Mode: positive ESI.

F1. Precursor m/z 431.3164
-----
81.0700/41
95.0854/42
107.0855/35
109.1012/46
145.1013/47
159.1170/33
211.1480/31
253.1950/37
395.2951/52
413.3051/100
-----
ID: Composition C27H43O4+; not identified further. Likely class: Steroids and steroid derivatives. (p = 1.00). Retention time: 219 s.

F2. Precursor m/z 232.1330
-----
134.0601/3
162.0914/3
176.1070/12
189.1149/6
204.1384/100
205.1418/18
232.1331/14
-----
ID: Fragments: 204.1384 C13H18NO+, 176.1070 C11H14NO+. Composition C14H18NO2+; not identified further. (p = 1.00). Retention time: 219 s.

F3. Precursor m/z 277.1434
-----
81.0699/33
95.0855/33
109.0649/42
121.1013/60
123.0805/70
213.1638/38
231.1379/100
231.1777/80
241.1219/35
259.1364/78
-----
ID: Composition C16H21O4+; not identified further. (p = 0.99). Retention time: 220 s.

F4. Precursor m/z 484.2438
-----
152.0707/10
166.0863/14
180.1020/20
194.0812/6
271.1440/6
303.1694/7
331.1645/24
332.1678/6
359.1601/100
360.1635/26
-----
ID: Assigned ions: 359.1601 C19H23N2O5+, 331.1645 C18H23N2O4+, 180.1020 C10H14NO2+. C26H34N3O6+; most likely C26H33N3O6 as [M+H]+. No structure assigned. Likely class: Tetrapyrroles and derivatives. (p = 0.93). Retention time: 220 s.

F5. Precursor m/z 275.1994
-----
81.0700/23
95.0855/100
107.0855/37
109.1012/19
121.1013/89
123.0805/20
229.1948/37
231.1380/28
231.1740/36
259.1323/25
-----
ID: Fragments: 231.1740 C16H23O+, 231.1380 C15H19O2+, 229.1948 C17H25+, 121.1013 C9H13+, 107.0855 C8H11+, 95.0855 C7H11+. Composition C18H27O2+; not identified further. (p = 1.00). Retention time: 220 s.

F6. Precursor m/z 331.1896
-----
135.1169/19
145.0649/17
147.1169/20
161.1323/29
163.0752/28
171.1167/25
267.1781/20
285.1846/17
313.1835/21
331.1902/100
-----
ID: Composition C20H27O4+; not identified further. (p = 1.00). Retention time: 221 s.

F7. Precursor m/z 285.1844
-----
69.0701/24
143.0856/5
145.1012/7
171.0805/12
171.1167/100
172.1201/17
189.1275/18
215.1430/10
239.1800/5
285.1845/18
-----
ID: Fragment formulas: 171.1167 C13H15+, 69.0701 C5H9+. Composition C19H25O2+; not identified further. (p = 0.99). Retention time: 221 s.

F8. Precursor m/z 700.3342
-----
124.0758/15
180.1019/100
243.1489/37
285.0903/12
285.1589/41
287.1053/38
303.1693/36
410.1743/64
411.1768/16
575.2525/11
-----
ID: Main product ions: 243.1489 C15H19N2O+, 180.1019 C10H14NO2+. C35H50N5O8S+; most likely C35H49N5O8S as [M+H]+. No structure assigned. Likely class: Tetrapyrroles and derivatives. (p = 0.93). Retention time: 222 s.
Ranked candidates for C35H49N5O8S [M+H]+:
  CCC1=C(C)C(Cc2[nH]c(Cc3[nH]c(CC4NC(=O)C(C)=C4CC)c(C)c3CCC(=O)O)c(CCC(=O)NCCS(=O)(=O)O)c2C)NC1=O (in silico), p=0.06
  CCC1=C(C)C(Cc2[nH]c(Cc3[nH]c(CC4NC(=O)C(C)=C4CC)c(C)c3CCC(=O)NCCS(=O)(=O)O)c(CCC(=O)O)c2C)NC1=O (in silico), p=0.05
  something else, p=0.89

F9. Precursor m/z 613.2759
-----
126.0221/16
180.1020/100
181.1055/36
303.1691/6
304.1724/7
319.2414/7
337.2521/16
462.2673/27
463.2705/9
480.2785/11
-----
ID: Not annotated. Retention time: 224 s.

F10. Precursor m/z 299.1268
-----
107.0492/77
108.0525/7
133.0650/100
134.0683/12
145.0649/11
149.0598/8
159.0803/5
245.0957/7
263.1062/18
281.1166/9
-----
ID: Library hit: Enterolactone; C18H18O4; [M+H]+; O=C1OCC(Cc2cccc(O)c2)C1Cc1cccc(O)c1. Regioisomers cannot be ruled out by MS2. Retention time: 227 s.

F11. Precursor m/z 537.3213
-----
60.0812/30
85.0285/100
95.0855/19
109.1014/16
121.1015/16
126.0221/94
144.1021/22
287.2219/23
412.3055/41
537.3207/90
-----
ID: C25H49N2O8S+; most likely C25H48N2O8S as [M+H]+. No structure assigned. (p = 0.94). Retention time: 227 s.
Ranked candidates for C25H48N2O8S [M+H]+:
  C[N+](C)(C)CC(CC(=O)[O-])OC(=O)CCCCCCCCCCCCCCC(=O)NCCS(=O)(=O)O (in silico), p=0.21
  something else, p=0.79

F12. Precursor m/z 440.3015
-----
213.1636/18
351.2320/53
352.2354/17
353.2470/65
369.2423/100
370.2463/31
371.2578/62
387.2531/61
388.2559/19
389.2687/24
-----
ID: C24H42NO6+; most likely C24H38O6 as [M+NH4]+. No structure assigned. Likely class: Steroids and steroid derivatives. (p = 0.97). Retention time: 228 s.
Ranked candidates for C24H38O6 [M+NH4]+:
  CC(CCC(=O)O)C1CCC2C3C(=O)C(O)C4CC(O)CCC4(C)C3CC(O)C12C, p=0.08
  CC(CCC(=O)O)C1CCC2C3C(O)CC4CC(O)CCC4(C)C3C(O)C(=O)C12C, p=0.05
  something else, p=0.87

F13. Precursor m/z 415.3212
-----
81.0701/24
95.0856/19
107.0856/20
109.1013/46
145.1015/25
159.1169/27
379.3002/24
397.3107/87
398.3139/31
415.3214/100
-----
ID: Assigned ions: 397.3107 C27H41O2+, 159.1169 C12H15+, 109.1013 C8H13+. Composition C27H43O3+; not identified further. Likely class: Steroids and steroid derivatives. (p = 1.00). Retention time: 229 s.

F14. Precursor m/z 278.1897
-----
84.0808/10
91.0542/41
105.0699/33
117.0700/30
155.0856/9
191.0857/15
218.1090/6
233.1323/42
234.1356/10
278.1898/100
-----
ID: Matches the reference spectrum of Amitriptyline. Formula C20H23N, ion [M+H]+, structure CN(C)CCC=C1c2ccccc2CCc2ccccc21. Belongs to Benzenoids / Dibenzocycloheptenes. Retention time: 229 s.

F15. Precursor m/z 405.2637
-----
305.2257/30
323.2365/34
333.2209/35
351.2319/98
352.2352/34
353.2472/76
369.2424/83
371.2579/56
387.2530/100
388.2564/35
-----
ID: Composition C24H37O5+; not identified further. May be an in-source fragment. (p = 1.00). Retention time: 229 s.

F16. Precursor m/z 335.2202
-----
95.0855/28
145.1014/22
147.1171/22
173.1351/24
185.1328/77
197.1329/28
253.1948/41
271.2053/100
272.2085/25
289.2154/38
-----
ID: Composition C20H31O4+; not identified further. (p = 1.00). Retention time: 230 s.

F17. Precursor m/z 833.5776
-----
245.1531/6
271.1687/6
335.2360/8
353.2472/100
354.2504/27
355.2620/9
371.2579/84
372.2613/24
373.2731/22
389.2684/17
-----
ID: Unknown. Retention time: 232 s.

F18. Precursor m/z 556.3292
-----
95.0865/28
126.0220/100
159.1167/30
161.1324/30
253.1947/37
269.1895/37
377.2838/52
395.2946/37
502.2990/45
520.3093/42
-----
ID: Assigned ions: 502.2990 C29H44NO4S+, 377.2838 C27H37O+, 126.0220 C2H8NO3S+. C29H50NO7S+; most likely C29H49NO7S as [M+H]+. No structure assigned. (p = 0.85). Retention time: 233 s.

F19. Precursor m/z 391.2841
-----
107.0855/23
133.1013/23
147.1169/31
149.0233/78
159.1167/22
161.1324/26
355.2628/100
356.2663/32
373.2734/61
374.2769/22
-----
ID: Composition C24H39O4+; not identified further. (p = 1.00). Retention time: 233 s.

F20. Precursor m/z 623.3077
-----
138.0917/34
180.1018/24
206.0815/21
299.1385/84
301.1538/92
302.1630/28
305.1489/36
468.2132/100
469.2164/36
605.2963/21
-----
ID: Peaks explained: 468.2132 C25H30N3O6+, 301.1538 C17H21N2O3+, 299.1385 C17H19N2O3+. C33H43N4O8+; most likely C33H42N4O8 as [M+H]+. No structure assigned. Likely class: Tetrapyrroles and derivatives. (p = 0.96). Retention time: 233 s.

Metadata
Species: Mus musculus
Acquired on: Q-Exactive
Preparation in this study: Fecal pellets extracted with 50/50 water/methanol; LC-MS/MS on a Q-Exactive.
Dose: 6 weeks
Treatment: intermittent hypoxia (IHH)
Latitude and longitude as deposited: 32.84 N, 117.26 W
Material: feces
Genotype: LDLR knockout
Medium: high-fat diet
Extract: 50/50 water/methanol
Cage: 6
Time: collection 12
Setting: In chamber
Title: Mouse Fecal Metabolites
